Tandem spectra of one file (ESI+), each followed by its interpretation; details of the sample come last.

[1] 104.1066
mz 77.036 abund 0.115 | mz 74.918 abund 0.154 | mz 60.081 abund 0.195 [C3H10N+ loss of C2H4O] | mz 60.070 abund 0.077 | mz 58.065 abund 1.000 [C3H8N+ loss of C2H6O] | mz 57.056 abund 0.182 | mz 51.021 abund 0.060
Assignment: Ion formula C5H14NO+; adduct and structure open. Likely class: Organonitrogen compounds. Estimated probability 1.00. It comes off at 3.8 min.

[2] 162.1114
mz 130.065 abund 0.170 | mz 103.035 abund 0.116 | mz 93.070 abund 0.186 | mz 85.027 abund 0.138 | mz 74.918 abund 0.143 | mz 66.034 abund 0.305 [C4H4N+ loss of C3H12O3] | mz 61.030 abund 0.257 | mz 60.081 abund 0.493 [C3H10N+] | mz 59.069 abund 0.167 | mz 58.064 abund 1.000 [C3H8N+]
Assignment: Ion formula C7H16NO3+; adduct and structure open. Estimated probability 0.99. It comes off at 3.8 min.

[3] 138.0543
mz 94.065 abund 1.000 [C6H8N+ loss of CO2] | mz 93.057 abund 0.529 | mz 92.048 abund 0.592 [C6H6N+ loss of CH2O2] | mz 80.050 abund 0.328 [C5H6N+ loss of C2H2O2] | mz 79.041 abund 0.470 | mz 78.033 abund 0.843 [C5H4N+ loss of C2H4O2] | mz 66.045 abund 0.292 | mz 66.033 abund 0.223 [C4H4N+ loss of C3H4O2] | mz 65.037 abund 0.706 [C5H5+ loss of C2H3NO2] | mz 54.038 abund 0.227
Assignment: Ion formula C7H8NO2+; adduct and structure open. Likely class: Pyridines and derivatives. Estimated probability 1.00. It comes off at 3.8 min.

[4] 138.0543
mz 94.066 abund 0.562 [C6H8N+ loss of CO2] | mz 93.058 abund 0.490 | mz 92.050 abund 0.355 [C6H6N+ loss of CH2O2] | mz 80.051 abund 0.481 | mz 79.042 abund 0.562 | mz 78.036 abund 0.900 | mz 67.055 abund 0.263 [C5H7+ loss of C2HNO2] | mz 65.038 abund 1.000 [C5H5+ loss of C2H3NO2] | mz 52.029 abund 0.780 | mz 51.023 abund 0.900 [C4H3+ loss of C3H5NO2]
Assignment: Ion formula C7H8NO2+; adduct and structure open. Likely class: Pyridines and derivatives. Estimated probability 1.00. It comes off at 3.8 min.

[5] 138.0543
mz 94.066 abund 0.340 [C6H8N+ loss of CO2] | mz 92.048 abund 0.375 [C6H6N+ loss of CH2O2] | mz 79.042 abund 0.352 | mz 78.032 abund 0.535 | mz 68.050 abund 0.375 [C4H6N+ loss of C3H2O2] | mz 66.043 abund 0.960 | mz 65.038 abund 0.847 [C5H5+ loss of C2H3NO2] | mz 53.038 abund 1.000 [C4H5+ loss of C3H3NO2] | mz 52.031 abund 0.767 | mz 51.025 abund 0.651
Assignment: Ion formula C7H8NO2+; adduct and structure open. Likely class: Pyridines and derivatives. Estimated probability 1.00. It comes off at 3.8 min.

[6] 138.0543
mz 94.065 abund 0.500 [C6H8N+ loss of CO2] | mz 93.058 abund 0.416 | mz 92.049 abund 0.461 [C6H6N+ loss of CH2O2] | mz 80.049 abund 0.401 [C5H6N+ loss of C2H2O2] | mz 79.043 abund 0.604 | mz 78.033 abund 0.669 [C5H4N+ loss of C2H4O2] | mz 67.042 abund 0.488 | mz 65.039 abund 1.000 [C5H5+ loss of C2H3NO2] | mz 53.039 abund 0.250 [C4H5+ loss of C3H3NO2] | mz 51.022 abund 0.441 [C4H3+ loss of C3H5NO2]
Assignment: Ion formula C7H8NO2+; adduct and structure open. Estimated probability 1.00. It comes off at 3.8 min.

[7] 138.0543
mz 138.051 abund 0.332 | mz 93.059 abund 0.505 | mz 92.048 abund 1.000 [C6H6N+ loss of CH2O2] | mz 79.043 abund 0.330 | mz 78.034 abund 0.469 [C5H4N+ loss of C2H4O2] | mz 66.046 abund 0.926 | mz 66.036 abund 0.615 | mz 53.039 abund 0.581 [C4H5+ loss of C3H3NO2] | mz 52.030 abund 0.347 | mz 52.017 abund 0.281 [C3H2N+ loss of C4H6O2]
Assignment: Ion formula C7H8NO2+; adduct and structure open. Likely class: Pyridines and derivatives. Estimated probability 1.00. It comes off at 3.8 min.

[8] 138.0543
mz 100.079 abund 0.173 | mz 93.058 abund 0.214 | mz 92.048 abund 0.956 [C6H6N+ loss of CH2O2] | mz 80.047 abund 0.368 | mz 79.041 abund 0.856 | mz 78.033 abund 0.938 [C5H4N+ loss of C2H4O2] | mz 66.046 abund 0.275 | mz 65.039 abund 1.000 [C5H5+ loss of C2H3NO2] | mz 53.039 abund 0.562 [C4H5+ loss of C3H3NO2] | mz 52.035 abund 0.417
Assignment: Ion formula C7H8NO2+; adduct and structure open. Likely class: Pyridines and derivatives. Estimated probability 1.00. It comes off at 3.8 min.

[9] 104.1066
mz 74.921 abund 0.066 | mz 62.012 abund 0.022 | mz 60.080 abund 0.198 [C3H10N+ loss of C2H4O] | mz 59.070 abund 0.208 | mz 58.066 abund 1.000 [C3H8N+ loss of C2H6O] | mz 56.050 abund 0.191 [C3H6N+ loss of C2H8O]
Assignment: Ion formula C5H14NO+; adduct and structure open. Likely class: Organonitrogen compounds. Estimated probability 1.00. It comes off at 3.8 min.

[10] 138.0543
mz 94.067 abund 0.549 | mz 93.057 abund 0.347 | mz 92.053 abund 0.293 | mz 79.043 abund 0.582 | mz 78.034 abund 1.000 [C5H4N+ loss of C2H4O2] | mz 67.042 abund 0.350 | mz 66.036 abund 0.230 | mz 65.039 abund 0.769 [C5H5+ loss of C2H3NO2] | mz 52.032 abund 0.450 | mz 51.023 abund 0.284 [C4H3+ loss of C3H5NO2]
Assignment: Ion formula C7H8NO2+; adduct and structure open. Likely class: Pyridines and derivatives. Estimated probability 1.00. It comes off at 3.8 min.

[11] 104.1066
mz 91.921 abund 0.025 | mz 75.023 abund 0.011 | mz 74.925 abund 0.041 | mz 62.080 abund 0.086 | mz 60.081 abund 0.213 [C3H10N+ loss of C2H4O] | mz 59.068 abund 0.149 | mz 58.065 abund 1.000 [C3H8N+ loss of C2H6O]
Assignment: Ion formula C5H14NO+; adduct and structure open. Likely class: Organonitrogen compounds. Estimated probability 1.00. It comes off at 3.8 min.

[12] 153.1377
mz 153.138 abund 0.781 [C9H17N2+ (precursor)] | mz 125.110 abund 0.494 | mz 111.090 abund 0.603 | mz 109.078 abund 0.893 | mz 98.085 abund 0.616 | mz 96.080 abund 0.638 [C6H10N+ loss of C3H7N] | mz 94.069 abund 0.464 | mz 68.050 abund 0.892 [C4H6N+ loss of C5H11N] | mz 57.046 abund 0.565 [C2H5N2+ loss of C7H12] | mz 55.055 abund 1.000 [C4H7+ loss of C5H10N2]
Assignment: Ion formula C9H17N2+; adduct and structure open. Likely class: Azepanes. Estimated probability 0.99. It comes off at 3.9 min.

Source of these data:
Study design: The study prioritised one sponge extract containing a new alkaloid family.
Method: UPLC-QTOF MS/MS, Agilent 6545
Run type: standard
Project: Marine Specimens Lab
MassIVE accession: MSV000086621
